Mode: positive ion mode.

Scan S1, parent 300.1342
TOP, 60-100%:
154.073 [C7H10N2O2+•],157.075 [C10H9N2+ loss of C6H9NO3],175.085 [C10H11N2O+ loss of C6H7NO2]
HIGH, 25-60%:
130.064 [C9H8N+ loss of C7H10N2O3],139.085,146.059 [C9H8NO+ loss of C7H10N2O2],155.080,158.059 [C10H8NO+ loss of C6H10N2O2],185.071,254.129 [C15H16N3O+ loss of CH2O2],282.123 [C16H16N3O2+ loss of H2O]
MID, 5-25%:
132.044 [C8H6NO+ loss of C8H12N2O2],167.081 [C8H11N2O2+ loss of C8H7NO],300.134 [precursor]
Assignment: Ion C16H18N3O3+, likely [M+H]+ of C16H17N3O3; structure open. Likely class: Indoles and derivatives. Estimated probability 0.95. RT 216 s.
Chance of each structure for C16H17N3O3 [M+H]+: O=C1C2CC3(O)c4ccccc4NC3N2C(=O)C2CCCN12 0.52; other 0.48

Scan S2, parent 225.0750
TOP, 60-100%:
164.046 [C9H8O3+•],165.017 [C8H5O4+ loss of C3H8O],179.070 [C10H11O3+ loss of CH2O2]
HIGH, 25-60%:
165.051,179.033 [C9H7O4+ loss of C2H6O],207.065 [C11H11O4+ loss of H2O]
MID, 5-25%:
135.044 [C8H7O2+ loss of C3H6O3],149.058,161.022 [C9H5O3+ loss of C2H8O2],163.038 [C9H7O3+ loss of C2H6O2],177.053 [C10H9O3+ loss of CH4O2],180.074,207.028,223.059
Assignment: Ion C11H13O5+, likely [M+H]+ of C11H12O5; structure open. Estimated probability 0.94. RT 137 s.

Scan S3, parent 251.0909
TOP, 60-100%:
191.070 [C11H11O3+ loss of C2H4O2]
HIGH, 25-60%:
163.075 [C10H11O2+ loss of C3H4O3],176.046 [C10H8O3+•],190.061 [C11H10O3+•],207.064 [C11H11O4+ loss of C2H4O]
MID, 5-25%:
147.043 [C9H7O2+ loss of C4H8O3],161.059 [C10H9O2+ loss of C3H6O3],173.060 [C11H9O2+ loss of C2H6O3],187.075 [C12H11O2+ loss of CH2O2 + H2O],189.055,193.050 [C10H9O4+ loss of C3H6O],215.072,232.061,233.080 [C13H13O4+ loss of H2O]
Assignment: Ion C13H15O5+, likely [M+H]+ of C13H14O5; structure open. Estimated probability 0.95. RT 166 s.
Chance of each structure for C13H14O5 [M+H]+: CC(=O)CC1(O)CC(=O)c2c(O)cc(O)cc2C1 0.12; CC(=O)C1c2cc(O)cc(O)c2C(=O)CC1(C)O 0.06; 6,7-dimethoxy-3-(2-oxopropyl)-3H-2-benzofuran-1-one, COc1ccc2c(c1OC)C(=O)OC2CC(C)=O 0.04; other 0.78

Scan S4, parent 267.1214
TOP, 60-100%:
179.033 [C9H7O4+ loss of C5H12O]
MID, 5-25%:
151.038 [C8H7O3+ loss of C6H12O2],180.038
LOW, 0-5%:
83.012,95.049,131.084,150.031,181.045,221.081
Assignment: Ion C14H19O5+, likely [M+H]+ of C14H18O5; structure open. Estimated probability 0.91. RT 187 s.

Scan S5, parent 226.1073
TOP, 60-100%:
108.044 [C6H6NO+ loss of C5H10O3],120.080 [C8H10N+ loss of C3H6O4],150.091 [C9H12NO+ loss of C2H4O3],180.101 [C10H14NO2+ loss of CH2O2]
HIGH, 25-60%:
80.049 [C5H6N+ loss of C6H10O4],106.065 [C7H8N+ loss of C4H8O4],134.096 [C9H12N+ loss of C2H4O4]
MID, 5-25%:
94.066 [C6H8N+ loss of C5H8O4],101.059 [C5H9O2+ loss of C6H7NO2],122.059 [C7H8NO+ loss of C4H8O3],122.096 [C8H12N+ loss of C3H4O4],132.080 [C9H10N+ loss of C2H6O4],148.075 [C9H10NO+ loss of C2H6O3],162.091 [C10H12NO+ loss of CH2O2 + H2O]
Assignment: Ion C11H16NO4+, likely [M+H]+ of C11H15NO4; structure open. Estimated probability 0.99. RT 159 s.

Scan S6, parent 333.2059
TOP, 60-100%:
133.101 [C10H13+]
HIGH, 25-60%:
105.069 [C8H9+],109.100 [C8H13+],161.096 [C11H13O+ loss of C9H16O3],207.102 [C12H15O3+ loss of C8H14O]
MID, 5-25%:
107.085 [C8H11+],121.064 [C8H9O+],131.084,145.100 [C11H13+ loss of C9H16O4],149.096 [C10H13O+ loss of C10H16O3],157.100 [C12H13+ loss of C8H16O4],175.111 [C12H15O+ loss of C8H14O3],221.045,257.084
Assignment: The ion is C20H29O4+. Estimated probability 0.99. RT 211 s.

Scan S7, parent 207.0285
TOP, 60-100%:
165.017 [C8H5O4+ loss of C2H2O]
HIGH, 25-60%:
137.022 [C7H5O3+ loss of C3H2O2],179.034 [C9H7O4+ loss of CO]
MID, 5-25%:
68.997 [C3HO2+ loss of C7H6O3],77.037,95.047,105.035,123.044 [C7H7O2+ loss of C3O3],127.038,135.045,161.021,161.094,163.036,167.020
Assignment: The ion is C10H7O5+. Estimated probability 1.00. RT 61 s.
Chance of each structure for C10H6O5 [M+H]+: 2,5,7-Trihydroxy-1,4-naphthoquinone, O=C1C(O)=CC(=O)c2c(O)cc(O)cc21 0.15; 5,8-dihydroxynaphthalene-1,2,4-trione, O=C1CC(=O)c2c(O)ccc(O)c2C1=O 0.14; 4,6,8-trihydroxynaphthalene-1,2-dione, O=C1C=C(O)c2cc(O)cc(O)c2C1=O 0.09; other 0.62

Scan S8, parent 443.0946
TOP, 60-100%:
233.041 [C10H10NaO5+]
MID, 5-25%:
165.054 [C9H9O3+],193.048 [C10H9O4+],234.045,251.051 [C10H12NaO6+ loss of C10H8O4],315.084,333.090,357.092 [C17H18NaO7+ loss of C3H2O3],377.081 [C16H18NaO9+ loss of C4H2O]
LOW, 0-5%:
253.030,339.079,351.104,359.071,419.091
Assignment: The ion is C20H20NaO10+. Estimated probability 0.99. RT 73 s.

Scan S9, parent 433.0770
TOP, 60-100%:
207.028 [C10H7O5+]
HIGH, 25-60%:
179.033 [C9H7O4+],209.044 [C10H9O5+]
MID, 5-25%:
163.039 [C9H7O3+],165.018 [C8H5O4+],181.049 [C9H9O4+],191.033 [C10H7O4+],192.038,208.032,216.122,285.039 [C15H9O6+ loss of C5H8O5],311.056
LOW, 0-5%:
210.049,286.044
Assignment: The ion is C20H17O11+. Estimated probability 0.92. RT 163 s.

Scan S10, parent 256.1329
TOP, 60-100%:
105.033 [C7H5O+ loss of C9H13NO]
MID, 5-25%:
77.039 [C6H5+ loss of C10H13NO2],91.054 [C7H7+ loss of C9H11NO2],106.035,115.054 [C9H7+ loss of C7H11NO2],117.069 [C9H9+ loss of C7H9NO2],123.079 [C8H11O+ loss of C8H7NO],137.096 [C9H13O+ loss of C7H5NO],139.076 [C8H11O2+ loss of C8H7N],167.085 [C13H11+ loss of C3H7NO2]
LOW, 0-5%:
118.072,134.094,149.097,179.107 [C11H15O2+ loss of C5H3N]
Assignment: The ion is C16H18NO2+. Likely class: Benzene and substituted derivatives. Estimated probability 0.99. RT 216 s.

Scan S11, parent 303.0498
TOP, 60-100%:
187.039 [C11H7O3+ loss of C4H4O4],215.033 [C12H7O4+ loss of C3H4O3]
HIGH, 25-60%:
189.053 [C11H9O3+ loss of C4H2O4]
MID, 5-25%:
188.044,190.058,216.035,217.049 [C12H9O4+ loss of C3H2O3],243.030,244.037,247.060 [C13H11O5+ loss of C2O2]
LOW, 0-5%:
107.083,159.044 [C10H7O2+ loss of C5H4O5],161.059,171.044 [C11H7O2+ loss of C4H4O5]
Assignment: The ion is C15H11O7+. Estimated probability 0.99. RT 167 s.

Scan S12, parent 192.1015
TOP, 60-100%:
192.102 [precursor]
HIGH, 25-60%:
146.060 [C9H8NO+ loss of C2H6O],150.091 [C9H12NO+ loss of C2H2O]
MID, 5-25%:
106.064,107.071,108.080 [C7H10N+ loss of C4H4O2],128.051,130.065 [C9H8N+ loss of C2H6O2],132.044 [C8H6NO+ loss of C3H8O],134.059 [C8H8NO+ loss of C3H6O],135.062,147.061,149.083 [C9H11NO+•],174.090
Assignment: The ion is C11H14NO2+. Estimated probability 1.00. RT 146 s.

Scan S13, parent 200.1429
TOP, 60-100%:
170.096 [C12H12N+ loss of C2H6],200.143 [precursor]
HIGH, 25-60%:
171.102
MID, 5-25%:
143.072 [C10H9N+•],144.077,157.088 [C11H11N+•],172.107
LOW, 0-5%:
158.093,175.063
Assignment: Ion C14H18N+, likely [M+H]+ of C14H17N; structure open. Likely class: Quinolines and derivatives. Estimated probability 0.98. RT 185 s.

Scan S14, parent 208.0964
TOP, 60-100%:
165.054 [C9H9O3+ loss of C2H5N]
HIGH, 25-60%:
119.048 [C8H7O+ loss of C3H7NO2]
MID, 5-25%:
91.054 [C7H7+ loss of C4H7NO3],137.059 [C8H9O2+ loss of C3H5NO],147.043 [C9H7O2+ loss of C2H7NO],150.031 [C8H6O3+•],151.039 [C8H7O3+ loss of C3H7N],193.049
LOW, 0-5%:
80.049,108.043,109.065,120.080,122.036,123.044
Assignment: The ion is C11H14NO3+. Estimated probability 0.99. RT 156 s.

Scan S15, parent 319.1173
TOP, 60-100%:
215.106 [C14H15O2+ loss of C3H4O4],221.045,227.106 [C15H15O2+ loss of C2H4O4],231.066,245.080 [C14H13O4+ loss of C3H6O2],273.111 [C16H17O4+ loss of CH2O2]
HIGH, 25-60%:
175.039 [C10H7O3+ loss of C7H12O3],195.028 [C9H7O5+ loss of C8H12O],207.065 [C11H11O4+ loss of C6H8O2],217.049 [C12H9O4+ loss of C5H10O2],219.065 [C12H11O4+ loss of C5H8O2],255.102 [C16H15O3+ loss of CH2O2 + H2O],257.116 [C16H17O3+ loss of CH2O3],301.109
Assignment: Ion C17H19O6+, likely [M+H]+ of C17H18O6; structure open. Estimated probability 0.80. RT 200 s.

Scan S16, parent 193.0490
TOP, 60-100%:
165.054 [C9H9O3+ loss of CO]
HIGH, 25-60%:
119.049 [C8H7O+ loss of C2H2O3],147.043 [C9H7O2+ loss of CH2O2],150.031 [C8H6O3+•]
MID, 5-25%:
68.996 [C3HO2+ loss of C7H8O2],91.054 [C7H7+ loss of C3H2O4],122.035 [C7H6O2+•],123.044 [C7H7O2+ loss of C3H2O2],137.059 [C8H9O2+ loss of C2O2],148.047,151.036,166.057,193.047 [precursor]
LOW, 0-5%:
95.047
Assignment: The ion is C10H9O4+. Possibly formed in the source. Estimated probability 1.00. RT 199 s.

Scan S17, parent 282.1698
TOP, 60-100%:
128.033 [C5H6NO3+ loss of C10H18O],167.069 [C9H11O3+ loss of C6H13NO]
HIGH, 25-60%:
81.070 [C6H9+],82.065 [C5H8N+],84.043 [C4H6NO+ loss of C11H18O3],95.085 [C7H11+ loss of C8H13NO4],100.038 [C4H6NO2+ loss of C11H18O2],110.060 [C6H8NO+ loss of C9H16O3],123.080 [C8H11O+ loss of C7H13NO3],125.060,138.054 [C7H8NO2+ loss of C8H16O2],155.069 [C8H11O3+ loss of C7H13NO],236.164 [C14H22NO2+ loss of CH2O2]
MID, 5-25%:
210.182
Assignment: Ion C15H24NO4+, likely [M+H]+ of C15H23NO4; structure open. Estimated probability 0.85. RT 226 s.
Chance of each structure for C15H23NO4 [M+H]+: Cycloheximide, CC1CC(C)C(=O)C(C(O)CC2CC(=O)NC(=O)C2)C1 0.46; Myxofacycline C, CC(C)CCCCC(=O)c1cc(CCCC(=O)O)no1 0.10; dec-2-ynyl N-[(2S,3R)-2-methyl-4-oxooxetan-3-yl]carbamate, CCCCCCCC#CCOC(=O)NC1C(=O)OC1C 0.04; other 0.40

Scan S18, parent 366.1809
TOP, 60-100%:
165.065 [C8H9N2O2+],298.118 [C16H16N3O3+ loss of C5H8],366.181 [precursor]
HIGH, 25-60%:
297.111 [C16H15N3O3+•],303.150 [C20H19N2O+ loss of CH5NO2]
MID, 5-25%:
137.069 [C7H9N2O+],152.057 [C7H8N2O2+•],166.070,219.064 [C10H9N3O3+•],271.097 [C19H13NO+•],275.117 [C18H15N2O+ loss of C3H9NO2],299.122,321.161,348.172
Assignment: The ion is C21H24N3O3+. Estimated probability 1.00. RT 198 s.

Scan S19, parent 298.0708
TOP, 60-100%:
280.060 [C16H10NO4+ loss of H2O]
MID, 5-25%:
179.032 [C9H7O4+ loss of C7H5NO],183.068,196.075 [C13H10NO+ loss of C3H2O4],206.060 [C14H8NO+ loss of C2H4O4],210.054 [C13H8NO2+ loss of C3H4O3],224.070 [C14H10NO2+ loss of C2H2O3],238.051,252.065 [C15H10NO3+ loss of CH2O2],281.064
LOW, 0-5%:
182.059 [C12H8NO+ loss of C4H4O4],184.073,234.059,253.068
Assignment: Ion C16H12NO5+, likely [M+H]+ of C16H11NO5; structure open. Estimated probability 0.95. RT 172 s.
Chance of each structure for C16H11NO5 [M+H]+: O=C(O)C=Cc1coc(C=C2Oc3ccccc3NC2=O)c1 0.06; O=C(O)C=Cc1ccc(C=C2Oc3ccccc3NC2=O)o1 0.05; other 0.89

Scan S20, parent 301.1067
TOP, 60-100%:
221.044 [C11H9O5+ loss of C6H8],227.107 [C15H15O2+ loss of C2H2O3],255.102 [C16H15O3+ loss of CH2O2]
HIGH, 25-60%:
212.083 [C14H12O2+•],217.049 [C12H9O4+ loss of C5H8O],273.111 [C16H17O4+ loss of CO]
MID, 5-25%:
178.026 [C9H6O4+•],199.111 [C14H15O+ loss of C3H2O4],222.047,240.076 [C15H12O3+•],256.105,258.090,268.072 [C16H12O4+•],283.097 [C17H15O4+ loss of H2O]
Assignment: The ion is C17H17O5+. Possibly formed in the source. Estimated probability 0.99. RT 225 s.

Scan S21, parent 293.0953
TOP, 60-100%:
217.097 [C12H13N2O2+ loss of C2H4OS],218.105 [C12H14N2O2+•]
HIGH, 25-60%:
107.049 [C7H7O+ loss of C7H10N2O2S],125.070 [C6H9N2O+ loss of C8H8O2S],148.075 [C9H10NO+ loss of C5H7NO2S],153.036 [C8H9OS+ loss of C6H8N2O2],160.075 [C10H10NO+ loss of C4H7NO2S]
MID, 5-25%:
112.062,176.070 [C10H10NO2+ loss of C4H7NOS],188.070 [C11H10NO2+ loss of C3H7NOS],189.102 [C11H13N2O+ loss of C3H4O2S],203.082 [C11H11N2O2+ loss of C3H6OS],245.092 [C13H13N2O3+ loss of CH4S],246.100 [C13H14N2O3+•]
Assignment: Ion C14H17N2O3S+, likely [M+H]+ of C14H16N2O3S; structure open. Likely class: Carboxylic acids and derivatives. Estimated probability 0.99. RT 187 s.
Chance of each structure for C14H16N2O3S [M+H]+: CSC1C(=O)N(C)C(=Cc2ccc(O)cc2)C(=O)N1C (in silico) 0.19; other 0.81

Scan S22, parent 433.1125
TOP, 60-100%:
179.033 [C9H7O4+],285.039 [C15H9O6+ loss of C6H12O4]
HIGH, 25-60%:
163.038 [C9H7O3+],191.033 [C10H7O4+],205.049 [C11H9O4+]
MID, 5-25%:
165.051,192.037,193.048 [C10H9O4+],207.029 [C10H7O5+],209.044 [C10H9O5+],223.060 [C11H11O5+],235.098,286.039,355.044 [C18H11O8+ loss of C3H10O2]
Assignment: The ion is C21H21O10+. Estimated probability 0.98. RT 180 s.

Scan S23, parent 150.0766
TOP, 60-100%:
150.077 [precursor]
HIGH, 25-60%:
123.066 [C5H7N4+ loss of HCN]
MID, 5-25%:
79.056,82.040 [C3H4N3+ loss of C3H4N2],96.057,105.032 [C5H3N3+•],108.043 [C4H4N4+•],109.053,124.071,133.052,134.057
Assignment: The ion is C6H8N5+. Estimated probability 1.00. RT 151 s.

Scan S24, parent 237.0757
TOP, 60-100%:
161.059 [C10H9O2+ loss of C2H4O3],163.075 [C10H11O2+ loss of C2H2O3],191.070 [C11H11O3+ loss of CH2O2]
HIGH, 25-60%:
133.064 [C9H9O+ loss of C3H4O4],135.080 [C9H11O+ loss of C3H2O4],219.065 [C12H11O4+ loss of H2O]
MID, 5-25%:
103.053 [C8H7+ loss of C4H6O5],105.069 [C8H9+ loss of C4H4O5],148.051 [C9H8O2+•],164.078,176.047,177.018,179.069,237.077 [precursor]
Assignment: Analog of 7,8-dihydroxy-3,5,7-trimethyl-8H-isochromen-6-one (CC1=CC2=C(C)C(=O)C(C)(O)C(O)C2=CO1); mass difference +13.9793, +O -H2. Ion C12H13O5+, neutral C12H12O5. The link is tentative. RT 190 s.

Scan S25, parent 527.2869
TOP, 60-100%:
120.080 [C8H10N+],136.075 [C8H10NO+]
HIGH, 25-60%:
235.144 [C13H19N2O2+],265.155 [C14H21N2O3+]
MID, 5-25%:
121.083,137.077,219.149 [C13H19N2O+],236.147,247.145,263.139 [C14H19N2O3+],266.158,283.144 [C17H19N2O2+],284.148,311.139 [C18H19N2O3+]
Assignment: Ion C28H39N4O6+, likely [M+H]+ of C28H38N4O6; structure open. Likely class: Polypeptides. Estimated probability 1.00. RT 202 s.
Chance of each structure for C28H38N4O6 [M+H]+: CC(C)C(N)C(=O)NC(Cc1ccc(O)cc1)C(=O)NC(Cc1ccccc1)C(=O)NC(C(=O)O)C(C)C (in silico) 0.19; other 0.81

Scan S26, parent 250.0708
TOP, 60-100%:
232.060 [C12H10NO4+ loss of H2O]
HIGH, 25-60%:
190.050 [C10H8NO3+ loss of C2H4O2]
MID, 5-25%:
134.059 [C8H8NO+ loss of C4H4O4],135.041,147.044 [C9H7O2+ loss of C3H5NO3],148.076 [C9H10NO+ loss of C3H2O4],163.038 [C9H7O3+ loss of C3H5NO2],165.054 [C9H9O3+ loss of C3H3NO2],176.071,233.065
LOW, 0-5%:
137.059,162.053 [C9H8NO2+ loss of C3H4O3],191.055,206.154
Assignment: Ion C12H12NO5+, likely [M+H]+ of C12H11NO5; structure open. Estimated probability 0.94. RT 171 s.

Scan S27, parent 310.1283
TOP, 60-100%:
175.075 [C11H11O2+ loss of C4H9NO4],219.065 [C12H11O4+ loss of C3H9NO2]
MID, 5-25%:
145.064 [C10H9O+ loss of C5H11NO5],176.078,203.107,220.068,233.081 [C13H13O4+ loss of C2H7NO2],247.097,275.092 [C15H15O5+ loss of H2O + NH3]
LOW, 0-5%:
161.059,189.054,193.048,248.100,293.103
Assignment: Ion C15H20NO6+, likely [M+NH4]+ of C15H16O6; structure open. Estimated probability 0.99. RT 213 s.
Chance of each structure for C15H16O6 [M+NH4]+: COc1c(C)c(OCC=C(C)C(=O)O)cc2c1COC2=O 0.15; COc1c(C)c2c(c(O)c1CC=C(C)C(=O)O)C(=O)OC2 0.10; COc1c(C)c2c(c3c1CC(C(C)C(=O)O)O3)C(=O)OC2 (in silico) 0.05; other 0.70

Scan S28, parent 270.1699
TOP, 60-100%:
152.144 [C10H18N+ loss of C4H6O4]
HIGH, 25-60%:
97.064 [C6H9O+ loss of C8H15NO3],101.022 [C4H5O3+ loss of C10H19NO],126.054 [C6H8NO2+ loss of C8H16O2],153.126 [C10H17O+ loss of C4H7NO3],170.153 [C10H20NO+ loss of C4H4O3]
MID, 5-25%:
93.069 [C7H9+ loss of C7H15NO4],95.084,100.039 [C4H6NO2+ loss of C10H18O2],107.086 [C8H11+ loss of C6H13NO4],109.100 [C8H13+ loss of C6H11NO4],122.060 [C7H8NO+ loss of C7H16O3],135.116 [C10H15+ loss of C4H9NO4],182.081 [C9H12NO3+ loss of C5H12O]
Assignment: The ion is C14H24NO4+. Estimated probability 0.93. RT 202 s.

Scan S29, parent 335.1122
TOP, 60-100%:
271.096 [C16H15O4+ loss of CH2O2 + H2O],299.091 [C17H15O5+ loss of 2 H2O]
HIGH, 25-60%:
175.039 [C10H7O3+ loss of C7H12O4],207.064 [C11H11O4+ loss of C6H8O3],245.082,253.087,257.080 [C15H13O4+ loss of C2H6O3],275.056,317.102 [C17H17O6+ loss of H2O]
MID, 5-25%:
205.050 [C11H9O4+ loss of C6H10O3],211.077,225.092,267.066 [C16H11O4+ loss of CH8O3],301.104
Assignment: Ion C17H19O7+, likely [M+H]+ of C17H18O7; structure open. Estimated probability 0.93. RT 187 s.

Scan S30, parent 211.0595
TOP, 60-100%:
165.054 [C9H9O3+ loss of CH2O2]
HIGH, 25-60%:
119.048 [C8H7O+ loss of C2H4O4]
MID, 5-25%:
91.053 [C7H7+ loss of C3H4O5],123.043 [C7H7O2+ loss of C3H4O3],137.059 [C8H9O2+ loss of C2H2O3],147.043 [C9H7O2+ loss of CH2O2 + H2O],150.030 [C8H6O3+•],151.038 [C8H7O3+ loss of C2H4O2],166.058,193.048 [C10H9O4+ loss of H2O]
LOW, 0-5%:
109.064 [C7H9O+ loss of C3H2O4],122.035,148.048,175.040
Assignment: The ion is C10H11O5+. Likely class: Benzene and substituted derivatives. Estimated probability 1.00. RT 74 s.

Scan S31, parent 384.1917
TOP, 60-100%:
200.106 [C13H14NO+ loss of C8H12N2O3],224.107
HIGH, 25-60%:
158.059 [C10H8NO+],158.096 [C11H12N+],252.103,297.110 [C18H17O4+ loss of C3H9N3]
MID, 5-25%:
132.044 [C8H6NO+],172.111 [C12H14N+],200.057 [C11H8N2O2+•],201.110,225.109,228.053 [C12H8N2O3+•],253.100 [C20H13+ loss of CH13N3O4],298.118 [C16H16N3O3+ loss of C5H10O]
Assignment: Ion C21H26N3O4+, likely [M+H]+ of C21H25N3O4; structure open. Estimated probability 0.99. RT 213 s.
Chance of each structure for C21H25N3O4 [M+H]+: C=CC(C)(C)C12Nc3ccccc3C1(O)CC1(O)C(=O)N3CCCC3C(=O)N12 (in silico) 0.06; CC(C)CC1N2C(=O)C3CCCN3C(=O)C2(O)CC12C(=O)Nc1ccccc12 0.03; C=CC(C)(C)C1(CC2(O)NC(=O)C3CCCN3C2=O)C(=O)Nc2ccccc21 (in silico) 0.03; other 0.88

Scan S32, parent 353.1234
TOP, 60-100%:
193.050 [C10H9O4+ loss of C7H12O4],207.066,317.103
HIGH, 25-60%:
175.038 [C10H7O3+ loss of C7H14O5],205.049 [C11H9O4+ loss of C6H12O4],219.065 [C12H11O4+ loss of C5H10O4],257.082,271.094 [C16H15O4+ loss of CH6O4],299.092 [C17H15O5+ loss of 3 H2O]
MID, 5-25%:
101.059 [C5H9O2+],181.050 [C9H9O4+ loss of C8H12O4],245.081 [C14H13O4+ loss of C3H8O4],289.109,335.112 [C17H19O7+ loss of H2O]
Assignment: The ion is C17H21O8+. Estimated probability 0.95. RT 192 s.

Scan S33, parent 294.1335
TOP, 60-100%:
207.065 [C11H11O4+ loss of C4H9NO]
HIGH, 25-60%:
159.043 [C10H7O2+ loss of C5H13NO3],193.050 [C10H9O4+ loss of C5H11NO]
MID, 5-25%:
177.054 [C10H9O3+ loss of C5H11NO2],208.069,235.097,259.097
LOW, 0-5%:
103.054,160.048,179.069,205.050 [C11H9O4+ loss of C4H11NO],209.070,249.113,277.106
Assignment: The ion is C15H20NO5+. Estimated probability 0.98. RT 199 s.

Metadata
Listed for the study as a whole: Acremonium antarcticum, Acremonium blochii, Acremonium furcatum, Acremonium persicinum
MS platform: impact HD
Preparation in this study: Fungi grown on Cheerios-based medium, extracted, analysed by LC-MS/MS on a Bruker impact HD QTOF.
Medium: Cheerios-based medium
Method: LC-MS/MS, Bruker impact HD
Data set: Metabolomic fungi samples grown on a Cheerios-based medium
